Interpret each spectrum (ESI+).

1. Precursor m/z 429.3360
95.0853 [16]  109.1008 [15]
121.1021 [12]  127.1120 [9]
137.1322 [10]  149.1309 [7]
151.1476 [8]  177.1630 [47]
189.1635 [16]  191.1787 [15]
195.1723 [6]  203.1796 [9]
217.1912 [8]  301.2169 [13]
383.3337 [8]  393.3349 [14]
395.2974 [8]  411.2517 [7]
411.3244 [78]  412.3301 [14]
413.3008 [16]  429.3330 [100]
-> Assigned ions: 413.3008 C27H41O3+, 411.3244 C28H43O2+, 301.2169 C20H29O2+, 177.1630 C13H21+, 109.1008 C8H13+, 95.0853 C7H11+. Ion formula C28H45O3+; adduct and structure open. RT = 10.1 min

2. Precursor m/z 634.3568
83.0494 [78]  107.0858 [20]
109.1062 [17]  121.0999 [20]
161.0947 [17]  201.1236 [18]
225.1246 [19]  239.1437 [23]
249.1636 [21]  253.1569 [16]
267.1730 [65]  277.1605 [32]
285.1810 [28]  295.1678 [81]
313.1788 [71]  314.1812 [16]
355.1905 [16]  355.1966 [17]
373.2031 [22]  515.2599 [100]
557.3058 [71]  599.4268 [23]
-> Fragments: 515.2599 C29H39O8+, 313.1788 C20H25O3+, 295.1678 C20H23O2+, 83.0494 C5H7O+. Likely formula C34H48O10 ([M+NH4]+, ion C34H52NO10+). RT = 10.1 min

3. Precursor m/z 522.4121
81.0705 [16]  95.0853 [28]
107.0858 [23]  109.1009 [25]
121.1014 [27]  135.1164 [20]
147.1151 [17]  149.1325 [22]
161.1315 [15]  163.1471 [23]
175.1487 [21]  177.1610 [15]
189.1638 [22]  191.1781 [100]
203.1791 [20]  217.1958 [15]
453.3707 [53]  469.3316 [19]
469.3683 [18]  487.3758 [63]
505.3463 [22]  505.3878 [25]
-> Main product ions: 487.3758 C31H51O4+, 95.0853 C7H11+. Likely formula C31H52O5 ([M+NH4]+, ion C31H56NO5+). RT = 10.2 min

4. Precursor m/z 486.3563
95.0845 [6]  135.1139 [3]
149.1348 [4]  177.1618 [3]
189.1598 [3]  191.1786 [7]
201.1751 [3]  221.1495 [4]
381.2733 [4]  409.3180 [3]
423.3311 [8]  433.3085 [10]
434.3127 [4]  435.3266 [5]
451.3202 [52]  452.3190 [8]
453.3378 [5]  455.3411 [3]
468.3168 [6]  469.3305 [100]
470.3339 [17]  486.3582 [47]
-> Fragments: 469.3305 C30H45O4+, 451.3202 C30H43O3+, 433.3085 C30H41O2+. Likely formula C30H44O4 ([M+NH4]+, ion C30H48NO4+). RT = 10.2 min

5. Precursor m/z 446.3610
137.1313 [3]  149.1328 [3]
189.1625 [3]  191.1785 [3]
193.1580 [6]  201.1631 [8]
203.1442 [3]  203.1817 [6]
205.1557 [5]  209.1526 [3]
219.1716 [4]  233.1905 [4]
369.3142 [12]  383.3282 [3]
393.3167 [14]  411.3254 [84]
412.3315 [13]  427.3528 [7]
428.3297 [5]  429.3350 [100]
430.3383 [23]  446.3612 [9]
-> Main product ions: 429.3350 C28H45O3+, 411.3254 C28H43O2+, 393.3167 C28H41O+. Likely formula C28H44O3 ([M+NH4]+, ion C28H48NO3+). RT = 10.3 min

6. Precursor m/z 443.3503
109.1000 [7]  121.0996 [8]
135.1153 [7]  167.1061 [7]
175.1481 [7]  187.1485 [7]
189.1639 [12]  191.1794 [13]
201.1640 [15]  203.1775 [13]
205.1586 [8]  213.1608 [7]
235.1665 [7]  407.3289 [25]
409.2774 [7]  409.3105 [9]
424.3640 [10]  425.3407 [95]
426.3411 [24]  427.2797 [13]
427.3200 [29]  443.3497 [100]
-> Likely formula C29H46O3 ([M+H]+, ion C29H47O3+). RT = 10.3 min

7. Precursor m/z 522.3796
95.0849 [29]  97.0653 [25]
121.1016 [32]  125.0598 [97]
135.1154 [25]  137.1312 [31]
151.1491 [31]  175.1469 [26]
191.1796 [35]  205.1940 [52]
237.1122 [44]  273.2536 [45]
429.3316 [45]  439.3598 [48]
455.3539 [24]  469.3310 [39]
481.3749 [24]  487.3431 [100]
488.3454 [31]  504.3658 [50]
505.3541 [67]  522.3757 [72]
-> Main product ions: 505.3541 C30H49O6+, 504.3658 C30H50NO5+, 487.3431 C30H47O5+, 429.3316 C28H45O3+, 205.1940 C15H25+, 125.0598 C7H9O2+. Tentative composition C30H52NO6+. RT = 10.4 min

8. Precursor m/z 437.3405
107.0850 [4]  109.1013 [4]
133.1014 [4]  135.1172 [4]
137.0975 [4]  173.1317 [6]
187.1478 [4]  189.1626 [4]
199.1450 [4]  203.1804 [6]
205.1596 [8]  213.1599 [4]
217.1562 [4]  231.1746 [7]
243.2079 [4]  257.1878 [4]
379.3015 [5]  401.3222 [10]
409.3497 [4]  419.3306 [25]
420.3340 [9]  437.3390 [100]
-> Assigned ions: 419.3306 C30H43O+, 401.3222 C30H41+, 231.1746 C16H23O+, 205.1596 C14H21O+. Tentative composition C30H45O2+. RT = 10.4 min

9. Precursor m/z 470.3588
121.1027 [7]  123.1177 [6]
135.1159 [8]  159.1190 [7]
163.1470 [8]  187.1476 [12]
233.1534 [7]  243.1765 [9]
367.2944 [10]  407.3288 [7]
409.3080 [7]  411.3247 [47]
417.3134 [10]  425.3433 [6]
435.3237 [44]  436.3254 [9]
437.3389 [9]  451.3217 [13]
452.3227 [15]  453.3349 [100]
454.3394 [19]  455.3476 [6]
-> Assigned ions: 453.3349 C30H45O3+, 435.3237 C30H43O2+, 417.3134 C30H41O+, 411.3247 C28H43O2+, 367.2944 C26H39O+, 187.1476 C14H19+. Likely formula C30H44O3 ([M+NH4]+, ion C30H48NO3+). RT = 10.4 min

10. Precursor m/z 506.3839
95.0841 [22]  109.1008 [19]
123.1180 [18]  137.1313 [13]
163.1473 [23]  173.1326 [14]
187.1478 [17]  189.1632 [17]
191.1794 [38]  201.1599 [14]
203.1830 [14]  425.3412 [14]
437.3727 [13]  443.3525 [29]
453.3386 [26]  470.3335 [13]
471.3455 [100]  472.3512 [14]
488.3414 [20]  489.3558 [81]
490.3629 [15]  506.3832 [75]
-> Fragment formulas: 489.3558 C30H49O5+, 471.3455 C30H47O4+. Likely formula C30H48O5 ([M+NH4]+, ion C30H52NO5+). RT = 10.4 min

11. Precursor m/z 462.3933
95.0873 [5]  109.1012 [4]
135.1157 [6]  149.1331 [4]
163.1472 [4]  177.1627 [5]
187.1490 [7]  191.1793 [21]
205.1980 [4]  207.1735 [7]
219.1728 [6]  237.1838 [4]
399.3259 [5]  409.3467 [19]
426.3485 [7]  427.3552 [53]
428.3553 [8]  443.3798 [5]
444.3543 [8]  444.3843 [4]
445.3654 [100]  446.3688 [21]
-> Main product ions: 445.3654 C29H49O3+, 427.3552 C29H47O2+, 409.3467 C29H45O+. Ion formula C29H52NO3+; adduct and structure open. RT = 10.4 min

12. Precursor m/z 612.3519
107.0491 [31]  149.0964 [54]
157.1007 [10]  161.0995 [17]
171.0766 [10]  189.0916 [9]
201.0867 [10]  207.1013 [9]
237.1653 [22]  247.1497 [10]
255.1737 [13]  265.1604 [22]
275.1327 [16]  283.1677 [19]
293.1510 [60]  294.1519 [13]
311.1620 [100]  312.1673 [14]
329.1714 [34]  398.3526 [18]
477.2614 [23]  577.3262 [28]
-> Fragments: 311.1620 C20H23O3+, 293.1510 C20H21O2+. Likely formula C35H46O8 ([M+NH4]+, ion C35H50NO8+). Class: Prenol lipids. RT = 10.5 min

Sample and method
Source given for the study: eudicotyledons
Acquired on: Maxis II q-TOF
Preparation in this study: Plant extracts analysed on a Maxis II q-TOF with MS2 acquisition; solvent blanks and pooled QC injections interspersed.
Project: Various plant parts
